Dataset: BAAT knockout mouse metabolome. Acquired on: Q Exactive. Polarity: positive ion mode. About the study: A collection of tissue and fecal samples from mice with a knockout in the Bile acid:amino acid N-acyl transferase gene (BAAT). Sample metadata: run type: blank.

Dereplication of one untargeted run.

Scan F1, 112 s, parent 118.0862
large	58.065 [C3H8N+ (C2H4O2 lost)]; 118.086 [C5H12NO2+ (precursor)]
small	55.054 [C4H7+ (CH5NO2 lost)]; 57.070 [C4H9+ (CH3NO2 lost)]; 57.935; 58.943; 59.073; 72.081 [C4H10N+ (CH2O2 lost)]; 74.096 [C4H12N+ (CO2 lost)]; 76.039 [C2H6NO2+ (C3H6 lost)]; 76.933; 90.037; 90.091 [C4H12NO+ (CO lost)]; 91.060; 100.039; 100.076 [C5H10NO+ (H2O lost)]; 100.112
Assignment: The ion is C5H12NO2+.

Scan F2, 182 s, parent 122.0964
large	105.070 [C8H9+ (NH3 lost)]
small	58.017; 62.929; 79.054 [C6H7+ (C2H5N lost)]; 103.054; 105.033; 122.096 [C8H12N+ (precursor)]
Assignment: The ion is C8H12N+. Class: Benzene and substituted derivatives.

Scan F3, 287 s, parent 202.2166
large	100.112 [C6H14N+ (C6H14O lost)]; 142.159 [C9H20N+ (C3H8O lost)]; 202.216 [C12H28NO+ (precursor)]
small	58.065 [C3H8N+ (C9H20O lost)]; 80.880; 86.096 [C5H12N+ (C7H16O lost)]; 104.958; 117.980; 160.015; 167.106; 178.146
Assignment: C12H28NO+; most likely C12H27NO as [M+H]+. No structure assigned.
Structure candidates for C12H27NO [M+H]+, most likely first: 4-(dibutylamino)butan-2-ol, CCCCN(CCCC)CCC(C)O (in silico), p=11% | none of these, p=89%

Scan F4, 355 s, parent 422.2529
large	107.049 [C7H7O+]; 135.080 [C9H11O+]; 179.106 [C11H15O2+]; 223.132 [C13H19O3+ (C10H17NO3 lost)]
small	195.869; 416.338
Assignment: C23H36NO6+; most likely C23H32O6 as [M+NH4]+. No structure assigned.
Structure candidates for C23H32O6 [M+NH4]+, most likely first: CC(C)(c1ccc(OCCOCCO)cc1)c1ccc(OCCOCCO)cc1, p=18% | CC(C)(c1ccc(OCCO)cc1)c1ccc(OCCOCCOCCO)cc1 (in silico), p=18% | none of these, p=64%

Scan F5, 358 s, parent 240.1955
large	55.054 [C4H7+ (C10H19NO2 lost)]; 67.054 [C5H7+ (C9H19NO2 lost)]; 81.070 [C6H9+ (C8H17NO2 lost)]; 93.070 [C7H9+ (C7H17NO2 lost)]; 95.085 [C7H11+ (C7H15NO2 lost)]; 109.101 [C8H13+ (C6H13NO2 lost)]; 121.101 [C9H13+ (C5H13NO2 lost)]; 187.148 [C14H19+ (2 H2O + NH3 lost)]; 223.169 [C14H23O2+ (NH3 lost)]; 240.196 [C14H26NO2+ (precursor)]
small	57.034 [C3H5O+ (C11H21NO lost)]; 58.922; 62.057; 72.015; 79.054 [C6H7+ (C8H19NO2 lost)]; 83.085 [C6H11+ (C8H15NO2 lost)]; 105.070 [C8H9+ (C6H17NO2 lost)]; 107.086 [C8H11+ (C6H15NO2 lost)]; 131.086 [C10H11+ (C4H15NO2 lost)]; 177.163 [C13H21+ (CH5NO2 lost)]; 196.888; 198.185 [C12H24NO+ (C2H2O lost)]; 205.157 [C14H21O+ (H2O + NH3 lost)]
Assignment: The ion is C14H26NO2+.
